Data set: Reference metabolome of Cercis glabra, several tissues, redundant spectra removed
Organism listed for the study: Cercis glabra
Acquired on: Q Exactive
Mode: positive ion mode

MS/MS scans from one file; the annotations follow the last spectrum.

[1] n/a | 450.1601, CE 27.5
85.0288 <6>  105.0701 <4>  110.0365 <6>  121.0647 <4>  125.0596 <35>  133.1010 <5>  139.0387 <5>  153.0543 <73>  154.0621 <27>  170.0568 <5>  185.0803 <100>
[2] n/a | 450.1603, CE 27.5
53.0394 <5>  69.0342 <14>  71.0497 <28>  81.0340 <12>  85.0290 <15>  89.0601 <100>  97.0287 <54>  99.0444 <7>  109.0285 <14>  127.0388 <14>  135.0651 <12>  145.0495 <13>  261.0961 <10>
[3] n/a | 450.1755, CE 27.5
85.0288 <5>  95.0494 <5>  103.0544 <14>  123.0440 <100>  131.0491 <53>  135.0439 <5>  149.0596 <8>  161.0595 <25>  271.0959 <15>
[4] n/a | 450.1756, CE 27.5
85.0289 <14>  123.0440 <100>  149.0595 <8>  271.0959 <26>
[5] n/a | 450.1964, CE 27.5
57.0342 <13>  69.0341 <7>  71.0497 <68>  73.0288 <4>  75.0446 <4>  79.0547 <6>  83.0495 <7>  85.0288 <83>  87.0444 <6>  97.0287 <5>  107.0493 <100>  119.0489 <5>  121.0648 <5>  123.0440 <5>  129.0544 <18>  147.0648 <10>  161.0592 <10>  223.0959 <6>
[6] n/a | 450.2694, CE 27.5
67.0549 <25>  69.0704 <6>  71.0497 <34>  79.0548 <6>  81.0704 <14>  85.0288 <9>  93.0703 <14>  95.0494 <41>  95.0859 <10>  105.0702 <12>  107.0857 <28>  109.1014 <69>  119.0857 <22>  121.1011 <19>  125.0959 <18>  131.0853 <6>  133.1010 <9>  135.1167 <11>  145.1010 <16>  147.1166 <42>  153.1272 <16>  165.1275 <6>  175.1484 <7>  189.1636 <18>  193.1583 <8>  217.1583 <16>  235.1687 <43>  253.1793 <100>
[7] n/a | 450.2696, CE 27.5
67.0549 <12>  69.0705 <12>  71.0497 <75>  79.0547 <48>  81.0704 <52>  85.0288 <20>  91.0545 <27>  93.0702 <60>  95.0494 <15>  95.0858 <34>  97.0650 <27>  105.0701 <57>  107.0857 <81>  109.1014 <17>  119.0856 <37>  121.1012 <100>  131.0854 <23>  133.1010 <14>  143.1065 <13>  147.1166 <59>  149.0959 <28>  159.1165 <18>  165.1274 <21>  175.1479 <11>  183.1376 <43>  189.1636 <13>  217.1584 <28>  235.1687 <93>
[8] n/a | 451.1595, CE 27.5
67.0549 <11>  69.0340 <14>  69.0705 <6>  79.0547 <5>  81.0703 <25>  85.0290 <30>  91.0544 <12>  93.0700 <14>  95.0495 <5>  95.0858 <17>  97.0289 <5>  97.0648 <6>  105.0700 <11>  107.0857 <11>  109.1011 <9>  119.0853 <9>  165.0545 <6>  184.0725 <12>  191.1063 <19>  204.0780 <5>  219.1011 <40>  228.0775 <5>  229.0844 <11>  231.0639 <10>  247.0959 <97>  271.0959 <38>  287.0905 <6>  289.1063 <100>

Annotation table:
1 (450.1601): C18H28NO12+ fits the precursor and fragments; [M+NH4]+ of C18H24O12. Structure not assigned.
Assigned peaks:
  85.0288 = C4H5O2+
  105.0701 = C8H9+
  121.0647 = C8H9O+
  125.0596 = C7H9O2+
  133.1010 = C10H13+
  139.0387 = C7H7O3+
  153.0543 = C8H9O3+
  154.0621 = C8H10O3+•
  185.0803 = C9H13O4+
2 (450.1603): Likely formula C18H24O12 ([M+NH4]+, ion C18H28NO12+). Class: Organooxygen compounds.
Assigned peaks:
  53.0394 = C4H5+
  69.0342 = C4H5O+
  71.0497 = C4H7O+
  81.0340 = C5H5O+
  85.0290 = C4H5O2+
  89.0601 = C4H9O2+
  97.0287 = C5H5O2+
  99.0444 = C5H7O2+
  109.0285 = C6H5O2+
  127.0388 = C6H7O3+
  135.0651 = C5H11O4+
  145.0495 = C6H9O4+
  261.0961 = C11H17O7+
3 (450.1755): Likely formula C22H24O9 ([M+NH4]+, ion C22H28NO9+).
Chance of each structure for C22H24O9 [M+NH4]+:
  7-Hydroxy-3',4'-methylenedioxyflavan 7-O-glucopyranoside, OCC1OC(Oc2ccc3c(c2)OC(c2ccc4c(c2)OCO4)CC3)C(O)C(O)C1O, p=0.13
  Medicocarpin, COc1ccc2c(c1)OC1c3ccc(OC4OC(CO)C(O)C(O)C4O)cc3OCC21, p=0.07
  something else, p=0.80
Assigned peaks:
  85.0288 = C4H5O2+
  95.0494 = C6H7O+
  103.0544 = C8H7+
  123.0440 = C7H7O2+
  131.0491 = C9H7O+
  135.0439 = C8H7O2+
  149.0596 = C9H9O2+
  161.0595 = C10H9O2+
  271.0959 = C16H15O4+
4 (450.1756): Likely formula C22H24O9 ([M+NH4]+, ion C22H28NO9+).
Chance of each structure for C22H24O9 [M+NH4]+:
  7-Hydroxy-3',4'-methylenedioxyflavan 7-O-glucopyranoside, OCC1OC(Oc2ccc3c(c2)OC(c2ccc4c(c2)OCO4)CC3)C(O)C(O)C1O, p=0.13
  Medicocarpin, COc1ccc2c(c1)OC1c3ccc(OC4OC(CO)C(O)C(O)C4O)cc3OCC21, p=0.07
  something else, p=0.80
Assigned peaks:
  85.0289 = C4H5O2+
  123.0440 = C7H7O2+
  149.0595 = C9H9O2+
  271.0959 = C16H15O4+
5 (450.1964): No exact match. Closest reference: Verbasoside, CC1OC(OC2C(O)C(CO)OC(OCCc3ccc(O)c(O)c3)C2O)C(O)C(O)C1O ([M+NH4]+ 480.2076), shifted by -30.0106 (-CH2O). (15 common, 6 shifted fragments) So [M+NH4]+ of C19H28O11. Treat the relationship as a lead only.
Assigned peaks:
  57.0342 = C3H5O+
  69.0341 = C4H5O+
  71.0497 = C4H7O+
  73.0288 = C3H5O2+
  75.0446 = C3H7O2+
  83.0495 = C5H7O+
  85.0288 = C4H5O2+
  87.0444 = C4H7O2+
  97.0287 = C5H5O2+
  107.0493 = C7H7O+
  119.0489 = C8H7O+
  121.0648 = C8H9O+
  129.0544 = C6H9O3+
  147.0648 = C6H11O4+
  161.0592 = C10H9O2+
6 (450.2694): Likely formula C21H36O9 ([M+NH4]+, ion C21H40NO9+).
Chance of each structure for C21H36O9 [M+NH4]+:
  Glucosyl (2E,6E,10x)-10,11-dihydroxy-2,6-farnesadienoate, CC(=CC(=O)OC1OC(CO)C(O)C(O)C1O)CCC=C(C)CCC(O)C(C)(C)O, p=0.32
  something else, p=0.68
Assigned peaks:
  67.0549 = C5H7+
  69.0704 = C5H9+
  71.0497 = C4H7O+
  79.0548 = C6H7+
  81.0704 = C6H9+
  85.0288 = C4H5O2+
  93.0703 = C7H9+
  95.0494 = C6H7O+
  95.0859 = C7H11+
  105.0702 = C8H9+
  107.0857 = C8H11+
  109.1014 = C8H13+
  119.0857 = C9H11+
  121.1011 = C9H13+
  125.0959 = C8H13O+
  131.0853 = C10H11+
  133.1010 = C10H13+
  135.1167 = C10H15+
  145.1010 = C11H13+
  147.1166 = C11H15+
  153.1272 = C10H17O+
  165.1275 = C11H17O+
  175.1484 = C13H19+
  189.1636 = C14H21+
  193.1583 = C13H21O+
  217.1583 = C15H21O+
  235.1687 = C15H23O2+
  253.1793 = C15H25O3+
7 (450.2696): Likely formula C21H36O9 ([M+NH4]+, ion C21H40NO9+).
Chance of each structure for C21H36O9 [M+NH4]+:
  Glucosyl (2E,6E,10x)-10,11-dihydroxy-2,6-farnesadienoate, CC(=CC(=O)OC1OC(CO)C(O)C(O)C1O)CCC=C(C)CCC(O)C(C)(C)O, p=0.32
  something else, p=0.68
Assigned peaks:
  67.0549 = C5H7+
  69.0705 = C5H9+
  71.0497 = C4H7O+
  79.0547 = C6H7+
  81.0704 = C6H9+
  85.0288 = C4H5O2+
  91.0545 = C7H7+
  93.0702 = C7H9+
  95.0494 = C6H7O+
  95.0858 = C7H11+
  97.0650 = C6H9O+
  105.0701 = C8H9+
  107.0857 = C8H11+
  109.1014 = C8H13+
  119.0856 = C9H11+
  121.1012 = C9H13+
  131.0854 = C10H11+
  133.1010 = C10H13+
  143.1065 = C8H15O2+
  147.1166 = C11H15+
  149.0959 = C10H13O+
  159.1165 = C12H15+
  165.1274 = C11H17O+
  175.1479 = C13H19+
  183.1376 = C11H19O2+
  189.1636 = C14H21+
  217.1584 = C15H21O+
  235.1687 = C15H23O2+
8 (451.1595): Likely formula C22H26O10 ([M+H]+, ion C22H27O10+).
Assigned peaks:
  67.0549 = C5H7+
  69.0340 = C4H5O+
  69.0705 = C5H9+
  79.0547 = C6H7+
  81.0703 = C6H9+
  85.0290 = C4H5O2+
  91.0544 = C7H7+
  93.0700 = C7H9+
  95.0495 = C6H7O+
  95.0858 = C7H11+
  97.0289 = C5H5O2+
  97.0648 = C6H9O+
  105.0700 = C8H9+
  107.0857 = C8H11+
  109.1011 = C8H13+
  119.0853 = C9H11+
  165.0545 = C9H9O3+
  184.0725 = C9H12O4+•
  191.1063 = C12H15O2+
  219.1011 = C13H15O3+
  247.0959 = C14H15O4+
  271.0959 = C16H15O4+
  287.0905 = C16H15O5+
  289.1063 = C16H17O5+
